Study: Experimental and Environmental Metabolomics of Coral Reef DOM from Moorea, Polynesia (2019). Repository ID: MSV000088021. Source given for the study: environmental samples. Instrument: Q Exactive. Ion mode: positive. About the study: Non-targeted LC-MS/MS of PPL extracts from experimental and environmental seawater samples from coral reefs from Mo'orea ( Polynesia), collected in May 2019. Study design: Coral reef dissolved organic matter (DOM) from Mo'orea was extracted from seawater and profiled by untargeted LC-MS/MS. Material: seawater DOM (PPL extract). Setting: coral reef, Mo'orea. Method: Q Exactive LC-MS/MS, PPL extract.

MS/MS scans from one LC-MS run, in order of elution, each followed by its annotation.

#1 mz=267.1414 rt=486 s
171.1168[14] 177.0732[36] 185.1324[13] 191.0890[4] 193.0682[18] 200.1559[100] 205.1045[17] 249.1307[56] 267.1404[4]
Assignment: Composition C15H23O2S+; not identified further.
Assigned peaks: 171.1168 = C13H15+ loss of C2H8O2S; 177.0732 = C11H13S+ loss of C4H10O2; 185.1324 = C14H17+ loss of CH6O2S; 193.0682 = C11H13OS+ loss of C4H10O; 200.1559 = C15H20+•; 205.1045 = C13H17S+ loss of C2H6O2; 249.1307 = C15H21OS+ loss of H2O; 267.1404 = precursor

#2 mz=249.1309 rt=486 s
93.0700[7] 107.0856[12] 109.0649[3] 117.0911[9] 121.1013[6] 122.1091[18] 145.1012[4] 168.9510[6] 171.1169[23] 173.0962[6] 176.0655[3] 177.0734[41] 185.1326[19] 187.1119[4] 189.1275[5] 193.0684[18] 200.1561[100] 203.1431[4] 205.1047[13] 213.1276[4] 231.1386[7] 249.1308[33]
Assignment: Best ion formula, uncertain: C15H21OS+.
Assigned peaks: 93.0700 = C7H9+; 107.0856 = C8H11+; 121.1013 = C9H13+; 145.1012 = C11H13+; 171.1169 = C13H15+ loss of C2H6OS; 173.0962 = C12H13O+ loss of C3H8S; 177.0734 = C11H13S+ loss of C4H8O; 185.1326 = C14H17+ loss of CH4OS; 189.1275 = C13H17O+ loss of C2H4S; 193.0684 = C11H13OS+ loss of C4H8; 200.1561 = C15H20+•; 203.1431 = C14H19O+ loss of CH2S; 205.1047 = C13H17S+ loss of C2H4O; 249.1308 = precursor

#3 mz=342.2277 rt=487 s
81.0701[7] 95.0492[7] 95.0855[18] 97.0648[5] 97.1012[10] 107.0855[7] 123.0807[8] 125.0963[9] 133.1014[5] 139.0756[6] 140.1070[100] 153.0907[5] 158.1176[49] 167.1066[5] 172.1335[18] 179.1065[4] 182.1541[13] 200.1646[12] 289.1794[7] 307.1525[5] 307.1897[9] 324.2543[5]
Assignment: Composition C18H32NO5+; not identified further.
Assigned peaks: 81.0701 = C6H9+; 95.0492 = C6H7O+; 95.0855 = C7H11+; 97.0648 = C6H9O+; 97.1012 = C7H13+; 107.0855 = C8H11+; 123.0807 = C8H11O+; 125.0963 = C8H13O+; 133.1014 = C10H13+; 139.0756 = C8H11O2+; 140.1070 = C8H14NO+; 153.0907 = C9H13O2+; 158.1176 = C8H16NO2+; 167.1066 = C10H15O2+; 172.1335 = C9H18NO2+; 179.1065 = C11H15O2+; 182.1541 = C11H20NO+; 200.1646 = C11H22NO2+; 289.1794 = C18H25O3+ loss of 2 H2O + NH3; 307.1897 = C18H27O4+ loss of H2O + NH3

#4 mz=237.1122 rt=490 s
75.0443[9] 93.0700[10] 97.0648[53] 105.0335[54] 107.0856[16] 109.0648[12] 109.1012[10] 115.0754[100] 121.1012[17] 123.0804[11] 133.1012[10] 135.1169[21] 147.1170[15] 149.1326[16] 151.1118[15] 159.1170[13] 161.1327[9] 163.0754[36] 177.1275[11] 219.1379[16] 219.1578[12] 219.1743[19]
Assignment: Likely formula C13H16O4 ([M+H]+, ion C13H17O4+).
Assigned peaks: 75.0443 = C3H7O2+; 93.0700 = C7H9+; 97.0648 = C6H9O+; 105.0335 = C7H5O+; 107.0856 = C8H11+; 109.0648 = C7H9O+; 109.1012 = C8H13+; 115.0754 = C6H11O2+; 121.1012 = C9H13+; 123.0804 = C8H11O+; 133.1012 = C10H13+; 135.1169 = C10H15+; 147.1170 = C11H15+ loss of C2H2O4; 149.1326 = C11H17+ loss of C2O4; 151.1118 = C10H15O+ loss of C3H2O3; 159.1170 = C12H15+ loss of CH2O4; 163.0754 = C10H11O2+ loss of C3H6O2

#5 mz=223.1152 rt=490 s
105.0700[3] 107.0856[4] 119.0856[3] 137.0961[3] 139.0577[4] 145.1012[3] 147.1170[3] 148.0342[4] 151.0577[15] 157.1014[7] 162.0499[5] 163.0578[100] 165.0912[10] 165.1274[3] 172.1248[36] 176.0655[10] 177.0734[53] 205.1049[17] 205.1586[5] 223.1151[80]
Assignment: Composition C13H19OS+; not identified further. Class: Thiophenols.
Assigned peaks: 107.0856 = C8H11+; 139.0577 = C8H11S+ loss of C5H8O; 151.0577 = C9H11S+ loss of C4H8O; 157.1014 = C12H13+ loss of CH6OS; 163.0578 = C10H11S+ loss of C3H8O; 172.1248 = C13H16+•; 176.0655 = C11H12S+•; 177.0734 = C11H13S+ loss of C2H6O; 205.1049 = C13H17S+ loss of H2O; 223.1151 = precursor

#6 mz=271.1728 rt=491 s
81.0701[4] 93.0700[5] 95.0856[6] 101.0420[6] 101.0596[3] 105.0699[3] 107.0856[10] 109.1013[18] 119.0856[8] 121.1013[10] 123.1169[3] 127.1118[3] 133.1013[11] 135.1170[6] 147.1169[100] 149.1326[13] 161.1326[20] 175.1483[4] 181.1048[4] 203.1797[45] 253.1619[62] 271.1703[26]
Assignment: Composition C15H27O2S+; not identified further.
Assigned peaks: 93.0700 = C7H9+; 95.0856 = C7H11+; 101.0420 = C5H9S+; 107.0856 = C8H11+; 109.1013 = C8H13+; 119.0856 = C9H11+; 121.1013 = C9H13+; 133.1013 = C10H13+; 135.1170 = C10H15+; 147.1169 = C11H15+; 149.1326 = C11H17+; 161.1326 = C12H17+; 181.1048 = C11H17S+ loss of C4H10O2; 203.1797 = C15H23+ loss of H4O2S; 253.1619 = C15H25OS+ loss of H2O; 271.1703 = precursor

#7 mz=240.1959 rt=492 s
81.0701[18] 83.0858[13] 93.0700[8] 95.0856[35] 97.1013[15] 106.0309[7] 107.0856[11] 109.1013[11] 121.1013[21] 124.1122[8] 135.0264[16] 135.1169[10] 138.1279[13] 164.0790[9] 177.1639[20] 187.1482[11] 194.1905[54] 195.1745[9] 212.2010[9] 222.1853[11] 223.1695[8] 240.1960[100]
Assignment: Composition C14H26NO2+; not identified further.
Assigned peaks: 81.0701 = C6H9+; 83.0858 = C6H11+; 93.0700 = C7H9+; 95.0856 = C7H11+; 97.1013 = C7H13+; 107.0856 = C8H11+; 109.1013 = C8H13+; 121.1013 = C9H13+; 124.1122 = C8H14N+; 135.1169 = C10H15+; 138.1279 = C9H16N+; 177.1639 = C13H21+ loss of CH5NO2; 187.1482 = C14H19+ loss of 2 H2O + NH3; 194.1905 = C13H24N+ loss of CH2O2; 195.1745 = C13H23O+ loss of CH3NO; 212.2010 = C13H26NO+ loss of CO; 222.1853 = C14H24NO+ loss of H2O; 223.1695 = C14H23O2+ loss of NH3; 240.1960 = precursor

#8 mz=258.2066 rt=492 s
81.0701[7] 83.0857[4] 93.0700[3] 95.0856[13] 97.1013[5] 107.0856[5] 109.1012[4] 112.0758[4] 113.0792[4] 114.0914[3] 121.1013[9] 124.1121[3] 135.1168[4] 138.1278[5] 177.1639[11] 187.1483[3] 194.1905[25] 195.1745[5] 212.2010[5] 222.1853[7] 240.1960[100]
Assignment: Likely formula C14H27NO3 ([M+H]+, ion C14H28NO3+). Class: Fatty Acyls.
Structure candidates for C14H27NO3 [M+H]+, most likely first: 14-amino-14-oxotetradecanoic acid, NC(=O)CCCCCCCCCCCCC(=O)O (in silico) (0.12); 14-amino-7-oxotetradecanoic acid, NCCCCCCCC(=O)CCCCCC(=O)O (0.06); other (0.82)
Assigned peaks: 81.0701 = C6H9+; 83.0857 = C6H11+; 95.0856 = C7H11+; 97.1013 = C7H13+; 107.0856 = C8H11+; 109.1012 = C8H13+; 112.0758 = C6H10NO+; 121.1013 = C9H13+; 135.1168 = C10H15+; 138.1278 = C9H16N+; 177.1639 = C13H21+ loss of CH7NO3; 194.1905 = C13H24N+ loss of CH2O2 + H2O; 195.1745 = C13H23O+ loss of CH5NO2; 212.2010 = C13H26NO+ loss of CH2O2; 222.1853 = C14H24NO+ loss of 2 H2O; 240.1960 = C14H26NO2+ loss of H2O

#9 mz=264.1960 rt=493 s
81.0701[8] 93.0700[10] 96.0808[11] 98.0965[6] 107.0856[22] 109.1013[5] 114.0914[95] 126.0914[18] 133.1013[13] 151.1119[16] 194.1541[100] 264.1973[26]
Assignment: Composition C16H26NO2+; not identified further.
Assigned peaks: 81.0701 = C6H9+; 93.0700 = C7H9+; 96.0808 = C6H10N+; 98.0965 = C6H12N+; 107.0856 = C8H11+; 109.1013 = C8H13+; 114.0914 = C6H12NO+; 126.0914 = C7H12NO+; 133.1013 = C10H13+; 151.1119 = C10H15O+; 194.1541 = C12H20NO+ loss of C4H6O; 264.1973 = precursor

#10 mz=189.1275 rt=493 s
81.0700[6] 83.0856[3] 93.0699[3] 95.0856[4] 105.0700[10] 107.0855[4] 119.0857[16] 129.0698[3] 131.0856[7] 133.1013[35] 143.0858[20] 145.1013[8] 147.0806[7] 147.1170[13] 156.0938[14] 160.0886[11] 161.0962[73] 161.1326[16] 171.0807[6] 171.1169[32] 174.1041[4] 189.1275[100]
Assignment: Composition C13H17O+; not identified further.
Assigned peaks: 81.0700 = C6H9+; 83.0856 = C6H11+; 95.0856 = C7H11+ loss of C6H6O; 105.0700 = C8H9+ loss of C5H8O; 107.0855 = C8H11+ loss of C5H6O; 119.0857 = C9H11+ loss of C4H6O; 129.0698 = C10H9+ loss of C3H8O; 131.0856 = C10H11+ loss of C3H6O; 133.1013 = C10H13+ loss of C3H4O; 143.0858 = C11H11+ loss of C2H6O; 145.1013 = C11H13+ loss of C2H4O; 147.0806 = C10H11O+ loss of C3H6; 147.1170 = C11H15+ loss of C2H2O; 156.0938 = C12H12+•; 160.0886 = C11H12O+•; 161.0962 = C11H13O+ loss of C2H4; 161.1326 = C12H17+ loss of CO; 171.1169 = C13H15+ loss of H2O; 189.1275 = precursor

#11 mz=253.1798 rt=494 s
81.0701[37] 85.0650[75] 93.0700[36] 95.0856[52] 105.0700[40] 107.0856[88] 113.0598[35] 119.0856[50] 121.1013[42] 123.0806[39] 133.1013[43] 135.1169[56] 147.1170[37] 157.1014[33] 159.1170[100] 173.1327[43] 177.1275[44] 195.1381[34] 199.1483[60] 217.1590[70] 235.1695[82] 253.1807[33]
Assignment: Composition C15H25O3+; not identified further.
Assigned peaks: 81.0701 = C6H9+; 85.0650 = C5H9O+; 93.0700 = C7H9+; 95.0856 = C7H11+; 105.0700 = C8H9+; 107.0856 = C8H11+; 113.0598 = C6H9O2+; 119.0856 = C9H11+; 121.1013 = C9H13+; 123.0806 = C8H11O+; 133.1013 = C10H13+; 135.1169 = C10H15+; 147.1170 = C11H15+; 157.1014 = C12H13+ loss of C3H12O3; 159.1170 = C12H15+ loss of C3H10O3; 173.1327 = C13H17+ loss of C2H8O3; 177.1275 = C12H17O+ loss of C3H8O2; 195.1381 = C12H19O2+ loss of C3H6O; 199.1483 = C15H19+ loss of 3 H2O; 217.1590 = C15H21O+ loss of 2 H2O; 235.1695 = C15H23O2+ loss of H2O; 253.1807 = precursor

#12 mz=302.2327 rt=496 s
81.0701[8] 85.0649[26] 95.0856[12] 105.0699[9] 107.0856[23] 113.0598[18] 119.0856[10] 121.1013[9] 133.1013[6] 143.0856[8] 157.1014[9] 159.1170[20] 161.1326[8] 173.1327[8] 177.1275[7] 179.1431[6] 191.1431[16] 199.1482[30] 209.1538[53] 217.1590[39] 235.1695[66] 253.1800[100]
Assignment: Composition C16H32NO4+; not identified further.
Assigned peaks: 81.0701 = C6H9+; 85.0649 = C5H9O+; 95.0856 = C7H11+; 105.0699 = C8H9+; 107.0856 = C8H11+; 113.0598 = C6H9O2+; 119.0856 = C9H11+; 121.1013 = C9H13+; 133.1013 = C10H13+; 143.0856 = C11H11+; 157.1014 = C12H13+; 159.1170 = C12H15+; 161.1326 = C12H17+; 173.1327 = C13H17+; 191.1431 = C13H19O+; 199.1482 = C15H19+; 209.1538 = C13H21O2+ loss of C3H11NO2; 217.1590 = C15H21O+ loss of CH11NO3; 235.1695 = C15H23O2+ loss of CH9NO2; 253.1800 = C15H25O3+ loss of CH7NO

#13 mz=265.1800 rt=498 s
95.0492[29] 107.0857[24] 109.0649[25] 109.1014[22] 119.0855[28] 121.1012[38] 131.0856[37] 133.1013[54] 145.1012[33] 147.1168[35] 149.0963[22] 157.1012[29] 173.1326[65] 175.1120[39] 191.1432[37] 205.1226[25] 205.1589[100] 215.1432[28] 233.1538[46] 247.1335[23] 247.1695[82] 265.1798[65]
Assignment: Composition C16H25O3+; not identified further.
Assigned peaks: 95.0492 = C6H7O+; 107.0857 = C8H11+; 109.0649 = C7H9O+; 109.1014 = C8H13+; 119.0855 = C9H11+; 121.1012 = C9H13+; 131.0856 = C10H11+; 133.1013 = C10H13+; 145.1012 = C11H13+; 147.1168 = C11H15+; 149.0963 = C10H13O+; 173.1326 = C13H17+ loss of C3H8O3; 175.1120 = C12H15O+ loss of C4H10O2; 191.1432 = C13H19O+ loss of C3H6O2; 205.1226 = C13H17O2+ loss of C3H8O; 205.1589 = C14H21O+ loss of C2H4O2; 215.1432 = C15H19O+ loss of CH6O2; 233.1538 = C15H21O2+ loss of CH4O; 247.1695 = C16H23O2+ loss of H2O; 265.1798 = precursor

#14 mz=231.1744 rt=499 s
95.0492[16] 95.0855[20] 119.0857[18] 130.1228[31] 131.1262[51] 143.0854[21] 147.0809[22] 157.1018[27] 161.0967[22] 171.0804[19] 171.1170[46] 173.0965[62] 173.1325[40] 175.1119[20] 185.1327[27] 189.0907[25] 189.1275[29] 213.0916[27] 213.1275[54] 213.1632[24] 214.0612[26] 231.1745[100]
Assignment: Composition C16H23O+; not identified further.
Assigned peaks: 95.0492 = C6H7O+; 95.0855 = C7H11+; 119.0857 = C9H11+; 143.0854 = C11H11+ loss of C5H12O; 147.0809 = C10H11O+ loss of C6H12; 157.1018 = C12H13+ loss of C4H10O; 161.0967 = C11H13O+ loss of C5H10; 171.1170 = C13H15+ loss of C3H8O; 173.0965 = C12H13O+ loss of C4H10; 173.1325 = C13H17+ loss of C3H6O; 175.1119 = C12H15O+ loss of C4H8; 185.1327 = C14H17+ loss of C2H6O; 189.1275 = C13H17O+ loss of C3H6; 213.1632 = C16H21+ loss of H2O; 231.1745 = precursor

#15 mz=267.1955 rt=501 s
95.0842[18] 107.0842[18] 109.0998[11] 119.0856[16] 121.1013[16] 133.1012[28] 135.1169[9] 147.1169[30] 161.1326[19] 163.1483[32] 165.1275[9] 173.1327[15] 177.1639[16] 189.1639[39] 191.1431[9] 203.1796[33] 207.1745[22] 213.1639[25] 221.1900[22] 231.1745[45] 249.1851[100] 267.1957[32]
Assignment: Level 3: related to the [M+H-H2O]+ ion of 12,15-dihydroxy-7-methyl-8-oxabicyclo[11.3.0]hexadeca-2,10-dien-9-one, CC1CCCC=CC2CC(O)CC2C(O)C=CC(=O)O1, with +H4 (+4.0313 Da). That gives C16H27O3+. The link is tentative.
Assigned peaks: 119.0856 = C9H11+; 121.1013 = C9H13+; 133.1012 = C10H13+; 135.1169 = C10H15+; 147.1169 = C11H15+; 161.1326 = C12H17+; 163.1483 = C12H19+; 173.1327 = C13H17+ loss of C3H10O3; 177.1639 = C13H21+ loss of C3H6O3; 189.1639 = C14H21+ loss of C2H6O3; 203.1796 = C15H23+ loss of CH2O2 + H2O; 207.1745 = C14H23O+ loss of C2H4O2; 213.1639 = C16H21+ loss of 3 H2O; 221.1900 = C15H25O+ loss of CH2O2; 231.1745 = C16H23O+ loss of 2 H2O; 249.1851 = C16H25O2+ loss of H2O; 267.1957 = precursor

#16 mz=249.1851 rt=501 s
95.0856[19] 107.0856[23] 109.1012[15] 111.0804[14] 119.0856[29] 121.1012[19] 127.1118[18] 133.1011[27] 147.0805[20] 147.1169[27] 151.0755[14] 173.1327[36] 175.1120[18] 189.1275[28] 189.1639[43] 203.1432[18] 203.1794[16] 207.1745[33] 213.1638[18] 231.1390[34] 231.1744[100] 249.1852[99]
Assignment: Composition C16H25O2+; not identified further. Possibly an in-source product of 15.
Assigned peaks: 95.0856 = C7H11+; 107.0856 = C8H11+; 109.1012 = C8H13+; 111.0804 = C7H11O+; 119.0856 = C9H11+; 121.1012 = C9H13+; 127.1118 = C8H15O+; 133.1011 = C10H13+; 147.0805 = C10H11O+; 147.1169 = C11H15+; 151.0755 = C9H11O2+ loss of C7H14; 173.1327 = C13H17+ loss of C3H8O2; 175.1120 = C12H15O+ loss of C4H10O; 189.1275 = C13H17O+ loss of C3H8O; 189.1639 = C14H21+ loss of C2H4O2; 203.1432 = C14H19O+ loss of C2H6O; 203.1794 = C15H23+ loss of CH2O2; 207.1745 = C14H23O+ loss of C2H2O; 213.1638 = C16H21+ loss of 2 H2O; 231.1744 = C16H23O+ loss of H2O; 249.1852 = precursor

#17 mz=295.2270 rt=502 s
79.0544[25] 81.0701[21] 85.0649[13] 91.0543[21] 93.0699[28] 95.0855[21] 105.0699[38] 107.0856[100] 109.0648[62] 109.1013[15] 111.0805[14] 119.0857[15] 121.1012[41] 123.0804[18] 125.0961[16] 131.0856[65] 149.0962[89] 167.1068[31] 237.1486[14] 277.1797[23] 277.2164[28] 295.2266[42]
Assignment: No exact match. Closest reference: FA 18:4;O ([M+H]+ 293.2111), shifted by +2.0157 (+H2). So [M+H]+ of C18H30O3. The scaffold is a hypothesis.
Assigned peaks: 79.0544 = C6H7+; 81.0701 = C6H9+; 85.0649 = C5H9O+; 91.0543 = C7H7+; 93.0699 = C7H9+; 95.0855 = C7H11+; 105.0699 = C8H9+; 107.0856 = C8H11+; 109.0648 = C7H9O+; 109.1013 = C8H13+; 111.0805 = C7H11O+; 119.0857 = C9H11+; 121.1012 = C9H13+; 123.0804 = C8H11O+; 125.0961 = C8H13O+; 131.0856 = C10H11+; 149.0962 = C10H13O+; 277.2164 = C18H29O2+ loss of H2O; 295.2266 = precursor

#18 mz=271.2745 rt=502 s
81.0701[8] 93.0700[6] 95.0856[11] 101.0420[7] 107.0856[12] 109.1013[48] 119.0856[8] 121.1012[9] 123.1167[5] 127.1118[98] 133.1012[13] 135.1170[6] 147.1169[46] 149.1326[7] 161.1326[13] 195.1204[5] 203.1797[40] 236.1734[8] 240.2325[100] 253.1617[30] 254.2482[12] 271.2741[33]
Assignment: Likely formula C16H34N2O ([M+H]+, ion C16H35N2O+).
Structure candidates for C16H34N2O [M+H]+, most likely first: N-[3-(methylamino)propyl]dodecanamide, CCCCCCCCCCCC(=O)NCCCNC (0.10); N-(3-aminopropyl)-N-methyldodecanamide, CCCCCCCCCCCC(=O)N(C)CCCN (0.04); other (0.86)
Assigned peaks: 81.0701 = C6H9+; 93.0700 = C7H9+; 95.0856 = C7H11+; 107.0856 = C8H11+; 109.1013 = C8H13+; 119.0856 = C9H11+; 121.1012 = C9H13+; 123.1167 = C9H15+; 127.1118 = C8H15O+; 133.1012 = C10H13+; 135.1170 = C10H15+; 147.1169 = C11H15+; 149.1326 = C11H17+; 240.2325 = C15H30NO+ loss of CH5N; 254.2482 = C16H32NO+ loss of NH3; 271.2741 = precursor

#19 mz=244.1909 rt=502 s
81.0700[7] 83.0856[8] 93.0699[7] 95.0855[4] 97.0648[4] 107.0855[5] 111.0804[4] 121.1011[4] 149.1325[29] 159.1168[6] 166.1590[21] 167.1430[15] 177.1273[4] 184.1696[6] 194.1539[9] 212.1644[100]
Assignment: Likely formula C13H25NO3 ([M+H]+, ion C13H26NO3+). Class: Fatty Acyls.
Assigned peaks: 81.0700 = C6H9+; 83.0856 = C6H11+; 93.0699 = C7H9+; 107.0855 = C8H11+; 149.1325 = C11H17+ loss of C2H9NO3; 159.1168 = C12H15+ loss of CH11NO3; 166.1590 = C11H20N+ loss of C2H6O3; 167.1430 = C11H19O+ loss of C2H7NO2; 177.1273 = C12H17O+ loss of CH9NO2; 184.1696 = C11H22NO+ loss of C2H4O2; 194.1539 = C12H20NO+ loss of CH6O2; 212.1644 = C12H22NO2+ loss of CH4O

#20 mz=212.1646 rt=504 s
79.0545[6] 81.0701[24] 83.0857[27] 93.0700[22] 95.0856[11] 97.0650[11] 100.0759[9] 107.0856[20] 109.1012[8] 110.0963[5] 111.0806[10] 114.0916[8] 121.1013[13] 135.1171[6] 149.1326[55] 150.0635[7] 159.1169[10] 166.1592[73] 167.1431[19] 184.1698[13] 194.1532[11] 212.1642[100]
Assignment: Composition C12H22NO2+; not identified further.
Assigned peaks: 79.0545 = C6H7+; 81.0701 = C6H9+; 83.0857 = C6H11+; 93.0700 = C7H9+; 95.0856 = C7H11+; 97.0650 = C6H9O+; 100.0759 = C5H10NO+; 107.0856 = C8H11+; 109.1012 = C8H13+; 110.0963 = C7H12N+; 111.0806 = C7H11O+; 114.0916 = C6H12NO+ loss of C6H10O; 121.1013 = C9H13+ loss of C3H9NO2; 135.1171 = C10H15+ loss of C2H7NO2; 149.1326 = C11H17+ loss of CH5NO2; 159.1169 = C12H15+ loss of 2 H2O + NH3; 166.1592 = C11H20N+ loss of CH2O2; 167.1431 = C11H19O+ loss of CH3NO; 184.1698 = C11H22NO+ loss of CO; 194.1532 = C12H20NO+ loss of H2O; 212.1642 = precursor

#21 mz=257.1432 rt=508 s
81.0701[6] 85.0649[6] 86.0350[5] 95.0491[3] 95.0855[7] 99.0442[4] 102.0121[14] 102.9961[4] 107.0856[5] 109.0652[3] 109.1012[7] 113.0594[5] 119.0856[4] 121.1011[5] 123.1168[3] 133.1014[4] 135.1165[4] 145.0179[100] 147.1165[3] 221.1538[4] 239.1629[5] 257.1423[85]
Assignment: Likely formula C11H20N4OS ([M+H]+, ion C11H21N4OS+).
Assigned peaks: 81.0701 = C6H9+; 85.0649 = C5H9O+; 95.0855 = C7H11+; 107.0856 = C8H11+; 109.1012 = C8H13+; 119.0856 = C9H11+; 121.1011 = C9H13+; 257.1423 = precursor

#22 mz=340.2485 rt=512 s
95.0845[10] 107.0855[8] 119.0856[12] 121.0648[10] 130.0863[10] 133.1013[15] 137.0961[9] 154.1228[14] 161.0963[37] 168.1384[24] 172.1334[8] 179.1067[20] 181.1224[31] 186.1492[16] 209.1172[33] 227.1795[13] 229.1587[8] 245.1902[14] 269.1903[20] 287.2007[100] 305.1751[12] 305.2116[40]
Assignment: Composition C19H34NO4+; not identified further.
Assigned peaks: 107.0855 = C8H11+; 119.0856 = C9H11+; 121.0648 = C8H9O+; 133.1013 = C10H13+; 137.0961 = C9H13O+; 154.1228 = C9H16NO+; 161.0963 = C11H13O+; 168.1384 = C10H18NO+; 172.1334 = C9H18NO2+; 179.1067 = C11H15O2+; 181.1224 = C11H17O2+; 186.1492 = C10H20NO2+; 209.1172 = C12H17O3+; 227.1795 = C17H23+; 229.1587 = C16H21O+; 245.1902 = C17H25O+ loss of C2H9NO3; 269.1903 = C19H25O+ loss of H9NO3; 287.2007 = C19H27O2+ loss of 2 H2O + NH3; 305.2116 = C19H29O3+ loss of H2O + NH3

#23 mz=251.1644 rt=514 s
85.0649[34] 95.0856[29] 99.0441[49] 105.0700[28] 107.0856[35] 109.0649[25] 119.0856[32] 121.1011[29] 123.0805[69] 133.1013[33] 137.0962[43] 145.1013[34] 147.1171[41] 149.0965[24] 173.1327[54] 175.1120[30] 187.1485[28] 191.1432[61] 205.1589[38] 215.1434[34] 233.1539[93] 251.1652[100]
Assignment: Composition C15H23O3+; not identified further.
Assigned peaks: 85.0649 = C5H9O+; 95.0856 = C7H11+; 99.0441 = C5H7O2+; 105.0700 = C8H9+; 107.0856 = C8H11+; 109.0649 = C7H9O+; 119.0856 = C9H11+; 121.1011 = C9H13+; 123.0805 = C8H11O+; 133.1013 = C10H13+; 137.0962 = C9H13O+; 145.1013 = C11H13+; 147.1171 = C11H15+; 149.0965 = C10H13O+; 173.1327 = C13H17+ loss of C2H6O3; 175.1120 = C12H15O+ loss of C3H8O2; 187.1485 = C14H19+ loss of CH2O2 + H2O; 191.1432 = C13H19O+ loss of C2H4O2; 205.1589 = C14H21O+ loss of CH2O2; 215.1434 = C15H19O+ loss of 2 H2O; 233.1539 = C15H21O2+ loss of H2O; 251.1652 = precursor

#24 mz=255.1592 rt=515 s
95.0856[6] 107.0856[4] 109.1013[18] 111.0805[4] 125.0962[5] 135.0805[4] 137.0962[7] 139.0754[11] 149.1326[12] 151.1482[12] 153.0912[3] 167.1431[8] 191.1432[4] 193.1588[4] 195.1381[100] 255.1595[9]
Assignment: Composition C14H23O4+; not identified further.
Assigned peaks: 95.0856 = C7H11+; 109.1013 = C8H13+; 125.0962 = C8H13O+; 135.0805 = C9H11O+; 137.0962 = C9H13O+; 139.0754 = C8H11O2+; 149.1326 = C11H17+; 151.1482 = C11H19+; 167.1431 = C11H19O+ loss of C3H4O3; 191.1432 = C13H19O+ loss of CH2O2 + H2O; 193.1588 = C13H21O+ loss of CH2O3; 195.1381 = C12H19O2+ loss of C2H4O2; 255.1595 = precursor

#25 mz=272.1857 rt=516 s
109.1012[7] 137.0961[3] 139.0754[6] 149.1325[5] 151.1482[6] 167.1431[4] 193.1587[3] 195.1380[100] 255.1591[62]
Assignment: Composition C14H26NO4+; not identified further.
Assigned peaks: 109.1012 = C8H13+; 139.0754 = C8H11O2+; 149.1325 = C11H17+; 151.1482 = C11H19+; 195.1380 = C12H19O2+ loss of C2H7NO2; 255.1591 = C14H23O4+ loss of NH3
